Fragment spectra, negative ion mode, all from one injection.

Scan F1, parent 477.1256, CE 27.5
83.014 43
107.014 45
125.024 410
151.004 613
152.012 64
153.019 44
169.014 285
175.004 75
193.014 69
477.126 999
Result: Ion formula C19H25O14-; adduct and structure open.
Fragment ions: 477.126 precursor | 193.014 C9H5O5- | 169.014 C7H5O5- | 153.019 C7H5O4- | 152.012 C7H4O4-• | 125.024 C6H5O3- | 83.014 C4H3O2-

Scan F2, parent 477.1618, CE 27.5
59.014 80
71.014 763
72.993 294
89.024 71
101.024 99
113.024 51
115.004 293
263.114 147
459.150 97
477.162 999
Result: Ion formula C20H29O13-; adduct and structure open.
Fragment ions: 477.162 precursor | 459.150 C20H27O12- | 263.114 C11H19O7- | 115.004 C4H3O4- | 113.024 C5H5O3- | 101.024 C4H5O3- | 89.024 C3H5O3- | 72.993 C2HO3- | 71.014 C3H3O2- | 59.014 C2H3O2-

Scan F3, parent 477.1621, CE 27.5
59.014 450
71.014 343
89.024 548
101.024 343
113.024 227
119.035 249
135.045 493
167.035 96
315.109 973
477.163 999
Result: Ion C20H29O13-, likely [M-H]- of C20H30O13; structure open.
Fragment ions: 477.163 precursor | 315.109 C14H19O8- | 167.035 C8H7O4- | 135.045 C8H7O2- | 119.035 C4H7O4- | 113.024 C5H5O3- | 101.024 C4H5O3- | 89.024 C3H5O3- | 71.014 C3H3O2- | 59.014 C2H3O2-

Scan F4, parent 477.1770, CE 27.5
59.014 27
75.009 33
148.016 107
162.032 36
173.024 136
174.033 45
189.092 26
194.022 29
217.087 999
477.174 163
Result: Ion C24H29O10-, likely [M-H]- of C24H30O10; structure open.
Fragment ions: 477.174 precursor | 217.087 C13H13O3-

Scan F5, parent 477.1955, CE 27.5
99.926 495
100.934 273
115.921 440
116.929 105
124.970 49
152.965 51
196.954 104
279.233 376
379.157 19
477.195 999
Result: No annotation.

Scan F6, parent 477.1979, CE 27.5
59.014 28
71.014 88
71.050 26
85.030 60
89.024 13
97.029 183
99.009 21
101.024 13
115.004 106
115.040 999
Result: Ion formula C21H33O12-; adduct and structure open.
Fragment ions: 115.040 C5H7O3- | 115.004 C4H3O4- | 97.029 C5H5O2- | 85.030 C4H5O2- | 71.014 C3H3O2-

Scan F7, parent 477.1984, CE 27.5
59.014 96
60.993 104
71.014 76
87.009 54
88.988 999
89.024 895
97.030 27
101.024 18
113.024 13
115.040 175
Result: Ion formula C21H33O12-; adduct and structure open.
Fragment ions: 115.040 C5H7O3- | 89.024 C3H5O3- | 88.988 C2HO4- | 87.009 C3H3O3- | 71.014 C3H3O2- | 60.993 CHO3- | 59.014 C2H3O2-

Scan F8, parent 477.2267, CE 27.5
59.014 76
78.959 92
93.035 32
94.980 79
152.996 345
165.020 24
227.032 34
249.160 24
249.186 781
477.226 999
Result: Level 3: LPG 16:3 | C22H39O9P | [M-H]-. The chain is known only by its carbons and double bonds.
Fragment ions: 477.226 precursor | 249.186 C16H25O2- | 227.032 C6H12O7P- | 152.996 C3H6O5P- | 93.035 C6H5O- | 78.959 O3P- | 59.014 C2H3O2-

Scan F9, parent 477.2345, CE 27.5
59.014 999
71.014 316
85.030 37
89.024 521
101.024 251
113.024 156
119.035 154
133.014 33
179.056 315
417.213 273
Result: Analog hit: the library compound | CC(C)=CCCC(C)=CCOC1OC(COC2OCC(O)(CO)C2O)C(O)C(O)C1O | [M+CH3COO]- | delta -30.0106 | -CH2O. 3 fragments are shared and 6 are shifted. Likely C20H34O9, observed as [M+CH3COO]-. The formula is firmer than the structure.
Fragment ions: 417.213 C20H33O9- | 179.056 C6H11O6- | 119.035 C4H7O4- | 113.024 C5H5O3- | 101.024 C4H5O3- | 89.024 C3H5O3- | 71.014 C3H3O2- | 59.014 C2H3O2-

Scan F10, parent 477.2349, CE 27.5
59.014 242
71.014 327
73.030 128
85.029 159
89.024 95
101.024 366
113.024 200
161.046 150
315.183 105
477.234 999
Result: Ion formula C22H37O11-; adduct and structure open.
Fragment ions: 477.234 precursor | 315.183 C16H27O6- | 161.046 C6H9O5- | 113.024 C5H5O3- | 101.024 C4H5O3- | 89.024 C3H5O3- | 85.029 C4H5O2- | 73.030 C3H5O2- | 71.014 C3H3O2- | 59.014 C2H3O2-

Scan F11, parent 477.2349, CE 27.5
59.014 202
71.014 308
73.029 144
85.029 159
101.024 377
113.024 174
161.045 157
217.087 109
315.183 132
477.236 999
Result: Ion formula C22H37O11-; adduct and structure open.
Fragment ions: 477.236 precursor | 315.183 C16H27O6- | 217.087 C13H13O3- | 161.045 C6H9O5- | 113.024 C5H5O3- | 101.024 C4H5O3- | 85.029 C4H5O2- | 73.029 C3H5O2- | 71.014 C3H3O2- | 59.014 C2H3O2-

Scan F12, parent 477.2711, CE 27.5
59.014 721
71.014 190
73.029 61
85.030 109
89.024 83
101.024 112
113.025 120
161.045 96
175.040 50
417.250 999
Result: Ion formula C23H41O10-; adduct and structure open.
Fragment ions: 417.250 C21H37O8- | 175.040 C10H7O3- | 161.045 C6H9O5- | 113.025 C5H5O3- | 101.024 C4H5O3- | 89.024 C3H5O3- | 85.030 C4H5O2- | 73.029 C3H5O2- | 71.014 C3H3O2- | 59.014 C2H3O2-

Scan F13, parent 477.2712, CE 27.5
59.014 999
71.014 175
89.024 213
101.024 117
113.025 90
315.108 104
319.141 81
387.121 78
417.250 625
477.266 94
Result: Ion formula C23H41O10-; adduct and structure open.
Fragment ions: 477.266 precursor | 417.250 C21H37O8- | 319.141 C14H23O8- | 113.025 C5H5O3- | 101.024 C4H5O3- | 89.024 C3H5O3- | 71.014 C3H3O2- | 59.014 C2H3O2-

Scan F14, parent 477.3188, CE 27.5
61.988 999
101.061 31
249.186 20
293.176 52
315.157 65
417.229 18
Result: Unknown.

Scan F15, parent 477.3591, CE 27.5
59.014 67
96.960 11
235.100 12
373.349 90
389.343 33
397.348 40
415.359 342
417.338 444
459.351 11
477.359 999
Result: Ion formula C29H49O5-; adduct and structure open.
Fragment ions: 477.359 precursor | 417.338 C27H45O3- | 415.359 C28H47O2- | 397.348 C28H45O- | 389.343 C26H45O2- | 373.349 C26H45O- | 59.014 C2H3O2-

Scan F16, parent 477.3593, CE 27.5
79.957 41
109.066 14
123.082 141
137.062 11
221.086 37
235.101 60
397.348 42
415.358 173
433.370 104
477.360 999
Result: Best ion formula, uncertain: C29H49O5-.
Fragment ions: 477.360 precursor | 433.370 C28H49O3- | 415.358 C28H47O2- | 397.348 C28H45O- | 123.082 C8H11O- | 109.066 C7H9O-
Possible structures for C29H50O5 [M-H]- (probability): CCC(CCC(C)C1CCC2C3C(O)CC4CC(O)CCC4(C)C3CC(O)C12C)C(C)C(=O)O: 0.16 | CCC(CC(C)C1CCC2C3C(O)C(CC)C4(C)CC(O)CCC4(C)C3CC(O)C12C)C(=O)O: 0.08 | CC(CCC(=O)O)C1CCC2C3C(CC(O)C12C)C1(C)CCC(O)CC1C(C(C)(C)C)C3(C)O: 0.04 | none of these: 0.72

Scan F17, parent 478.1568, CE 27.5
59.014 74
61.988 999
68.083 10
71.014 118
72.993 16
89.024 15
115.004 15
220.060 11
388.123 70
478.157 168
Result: Level 4: C19H28NO13-.
Fragment ions: 478.157 precursor | 71.014 C3H3O2- | 59.014 C2H3O2-

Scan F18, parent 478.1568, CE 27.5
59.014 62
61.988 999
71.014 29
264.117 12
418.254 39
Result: Formula only (level 4): ion C19H28NO13-; adduct uncertain.
Fragment ions: 59.014 C2H3O2-

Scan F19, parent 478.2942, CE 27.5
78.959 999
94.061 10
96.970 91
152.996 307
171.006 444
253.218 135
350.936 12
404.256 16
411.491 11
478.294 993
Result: Ion C23H45NO7P-, likely [M-H]- of C23H46NO7P; structure open.
Fragment ions: 478.294 precursor | 253.218 C16H29O2- | 171.006 C3H8O6P- | 152.996 C3H6O5P- | 96.970 H2O4P- | 78.959 O3P-
Possible structures for C23H46NO7P [M-H]- (probability): GP-NAE 18:1, CCCCCCCCC=CCCCCCCCC(=O)NCCOP(=O)(O)OCC(O)CO: 0.49 | CCCCCCCCC=CCCCCCCCC(=O)C(CN)OP(=O)(O)OCC(O)CO: 0.08 | none of these: 0.43

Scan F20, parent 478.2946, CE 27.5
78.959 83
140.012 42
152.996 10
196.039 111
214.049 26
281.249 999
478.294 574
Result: Fragments are those of a lysophosphatidylethanolamine. Mass fits LPE 18:1, C23H46NO7P, as [M-H]-.
Fragment ions: 478.294 precursor | 281.249 C18H33O2- | 196.039 C5H11NO5P- | 140.012 C2H7NO4P- | 78.959 O3P-

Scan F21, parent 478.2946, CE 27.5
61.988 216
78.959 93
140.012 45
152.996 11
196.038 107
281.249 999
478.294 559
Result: [M-H]- of LPE 18:1, C23H46NO7P (rule-based lipid annotation).
Fragment ions: 478.294 precursor | 281.249 C18H33O2- | 196.038 C5H11NO5P- | 140.012 C2H7NO4P- | 78.959 O3P-

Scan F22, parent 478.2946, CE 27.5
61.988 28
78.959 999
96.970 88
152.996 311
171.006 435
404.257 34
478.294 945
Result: Ion C23H45NO7P-, likely [M-H]- of C23H46NO7P; structure open. Likely class: Glycerophospholipids.
Fragment ions: 478.294 precursor | 171.006 C3H8O6P- | 152.996 C3H6O5P- | 96.970 H2O4P- | 78.959 O3P-
Possible structures for C23H46NO7P [M-H]- (probability): GP-NAE 18:1, CCCCCCCCC=CCCCCCCCC(=O)NCCOP(=O)(O)OCC(O)CO: 0.49 | CCCCCCCCC=CCCCCCCCC(=O)C(CN)OP(=O)(O)OCC(O)CO: 0.08 | none of these: 0.43

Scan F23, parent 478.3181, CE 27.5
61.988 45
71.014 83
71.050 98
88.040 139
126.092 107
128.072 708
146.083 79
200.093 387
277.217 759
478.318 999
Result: Best formula C27H45NO6 as [M-H]-; not identified further.
Fragment ions: 478.318 precursor | 277.217 C18H29O2- | 200.093 C9H14NO4- | 146.083 C6H12NO3- | 128.072 C6H10NO2- | 126.092 C7H12NO- | 88.040 C3H6NO2- | 71.050 C4H7O- | 71.014 C3H3O2-

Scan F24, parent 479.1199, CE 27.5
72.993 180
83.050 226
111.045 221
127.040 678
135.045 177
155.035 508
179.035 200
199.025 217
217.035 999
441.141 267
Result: Ion formula C22H23O12-; adduct and structure open.
Fragment ions: 217.035 C8H9O7- | 199.025 C8H7O6- | 179.035 C9H7O4- | 155.035 C7H7O4- | 135.045 C8H7O2- | 127.040 C6H7O3- | 111.045 C6H7O2- | 83.050 C5H7O- | 72.993 C2HO3-

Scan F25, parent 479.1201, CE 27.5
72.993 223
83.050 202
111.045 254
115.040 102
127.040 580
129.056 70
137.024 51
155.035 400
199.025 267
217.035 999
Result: Ion formula C22H23O12-; adduct and structure open.
Fragment ions: 217.035 C8H9O7- | 199.025 C8H7O6- | 155.035 C7H7O4- | 137.024 C7H5O3- | 129.056 C6H9O3- | 127.040 C6H7O3- | 115.040 C5H7O3- | 111.045 C6H7O2- | 83.050 C5H7O- | 72.993 C2HO3-

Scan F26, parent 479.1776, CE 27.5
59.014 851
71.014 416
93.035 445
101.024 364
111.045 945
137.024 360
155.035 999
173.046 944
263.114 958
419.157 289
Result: Ion formula C20H31O13-; adduct and structure open.
Fragment ions: 419.157 C18H27O11- | 263.114 C11H19O7- | 173.046 C7H9O5- | 155.035 C7H7O4- | 137.024 C7H5O3- | 111.045 C6H7O2- | 101.024 C4H5O3- | 93.035 C6H5O- | 71.014 C3H3O2- | 59.014 C2H3O2-

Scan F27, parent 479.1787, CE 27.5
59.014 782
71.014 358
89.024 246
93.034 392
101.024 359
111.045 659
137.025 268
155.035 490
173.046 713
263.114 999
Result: Ion formula C20H31O13-; adduct and structure open.
Fragment ions: 263.114 C11H19O7- | 173.046 C7H9O5- | 155.035 C7H7O4- | 137.025 C7H5O3- | 111.045 C6H7O2- | 101.024 C4H5O3- | 93.034 C6H5O- | 89.024 C3H5O3- | 71.014 C3H3O2- | 59.014 C2H3O2-

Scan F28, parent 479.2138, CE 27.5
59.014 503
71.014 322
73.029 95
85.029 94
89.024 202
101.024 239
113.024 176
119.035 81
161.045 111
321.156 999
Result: Ion formula C21H35O12-; adduct and structure open.
Fragment ions: 321.156 C14H25O8- | 161.045 C6H9O5- | 119.035 C4H7O4- | 113.024 C5H5O3- | 101.024 C4H5O3- | 89.024 C3H5O3- | 85.029 C4H5O2- | 73.029 C3H5O2- | 71.014 C3H3O2- | 59.014 C2H3O2-

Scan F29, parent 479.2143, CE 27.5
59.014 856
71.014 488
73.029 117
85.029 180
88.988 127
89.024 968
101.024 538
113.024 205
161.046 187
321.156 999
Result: Ion formula C21H35O12-; adduct and structure open.
Fragment ions: 321.156 C14H25O8- | 161.046 C6H9O5- | 113.024 C5H5O3- | 101.024 C4H5O3- | 89.024 C3H5O3- | 88.988 C2HO4- | 85.029 C4H5O2- | 73.029 C3H5O2- | 71.014 C3H3O2- | 59.014 C2H3O2-

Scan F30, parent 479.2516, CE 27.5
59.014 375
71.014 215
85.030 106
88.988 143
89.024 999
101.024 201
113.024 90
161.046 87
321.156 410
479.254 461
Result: Level 3: related to the [M-H]- ion of a known compound, CCCCCCCCCCCCOC1OC(CO)C(OC2OC(CO)C(O)C(O)C2O)C(O)C1O, with -C2H6 (-30.0470 Da). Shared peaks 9, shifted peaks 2. Formula C22H40O11, [M-H]-. The link is tentative.
Fragment ions: 479.254 precursor | 161.046 C6H9O5- | 113.024 C5H5O3- | 101.024 C4H5O3- | 89.024 C3H5O3- | 88.988 C2HO4- | 85.030 C4H5O2- | 71.014 C3H3O2- | 59.014 C2H3O2-

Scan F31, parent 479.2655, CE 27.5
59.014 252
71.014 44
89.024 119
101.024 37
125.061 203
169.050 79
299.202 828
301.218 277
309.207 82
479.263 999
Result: Ion C26H39O8-, likely [M-H]- of C26H40O8; structure open.
Fragment ions: 479.263 precursor | 309.207 C18H29O4- | 301.218 C20H29O2- | 299.202 C20H27O2- | 169.050 C8H9O4- | 125.061 C7H9O2- | 101.024 C4H5O3- | 89.024 C3H5O3- | 71.014 C3H3O2- | 59.014 C2H3O2-

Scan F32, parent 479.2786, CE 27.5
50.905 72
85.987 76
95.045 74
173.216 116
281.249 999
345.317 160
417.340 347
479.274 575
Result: Unknown.

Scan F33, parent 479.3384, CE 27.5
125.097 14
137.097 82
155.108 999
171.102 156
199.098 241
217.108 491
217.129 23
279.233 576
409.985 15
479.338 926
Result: Ion formula C28H47O6-; adduct and structure open. Likely class: Fatty Acyls.
Fragment ions: 479.338 precursor | 279.233 C18H31O2- | 217.108 C10H17O5- | 199.098 C10H15O4- | 171.102 C9H15O3- | 155.108 C9H15O2- | 137.097 C9H13O-

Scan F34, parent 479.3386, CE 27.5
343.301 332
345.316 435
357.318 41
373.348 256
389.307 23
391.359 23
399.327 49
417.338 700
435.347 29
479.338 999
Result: Ion C28H47O6-, likely [M-H]- of C28H48O6; structure open.
Fragment ions: 479.338 precursor | 435.347 C27H47O4- | 417.338 C27H45O3- | 399.327 C27H43O2- | 373.348 C26H45O- | 357.318 C25H41O- | 345.316 C24H41O- | 343.301 C24H39O-

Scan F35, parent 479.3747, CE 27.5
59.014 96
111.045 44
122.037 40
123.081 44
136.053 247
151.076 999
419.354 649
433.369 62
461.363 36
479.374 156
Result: The ion is best explained as C29H51O5-.
Fragment ions: 479.374 precursor | 433.369 C28H49O3- | 419.354 C27H47O3- | 151.076 C9H11O2- | 136.053 C8H8O2-• | 123.081 C8H11O- | 111.045 C6H7O2- | 59.014 C2H3O2-

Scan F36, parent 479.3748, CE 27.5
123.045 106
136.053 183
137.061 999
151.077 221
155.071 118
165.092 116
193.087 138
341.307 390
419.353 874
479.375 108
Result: Best ion formula, uncertain: C29H51O5-.
Fragment ions: 479.375 precursor | 419.353 C27H47O3- | 341.307 C21H41O3- | 193.087 C11H13O3- | 165.092 C10H13O2- | 155.071 C8H11O3- | 151.077 C9H11O2- | 137.061 C8H9O2- | 136.053 C8H8O2-• | 123.045 C7H7O2-

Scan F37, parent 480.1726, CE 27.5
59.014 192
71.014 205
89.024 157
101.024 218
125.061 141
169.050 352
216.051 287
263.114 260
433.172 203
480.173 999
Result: Best ion formula, uncertain: C19H30NO13-.
Fragment ions: 480.173 precursor | 263.114 C11H19O7- | 216.051 C8H10NO6- | 169.050 C8H9O4- | 125.061 C7H9O2- | 101.024 C4H5O3- | 89.024 C3H5O3- | 71.014 C3H3O2- | 59.014 C2H3O2-

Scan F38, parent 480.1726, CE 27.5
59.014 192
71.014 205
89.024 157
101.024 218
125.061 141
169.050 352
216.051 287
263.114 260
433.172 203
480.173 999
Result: Best ion formula, uncertain: C19H30NO13-.
Fragment ions: 480.173 precursor | 263.114 C11H19O7- | 216.051 C8H10NO6- | 169.050 C8H9O4- | 125.061 C7H9O2- | 101.024 C4H5O3- | 89.024 C3H5O3- | 71.014 C3H3O2- | 59.014 C2H3O2-

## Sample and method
Source given for the study: Coptis chinensis
Acquired on: Q Exactive
Dataset: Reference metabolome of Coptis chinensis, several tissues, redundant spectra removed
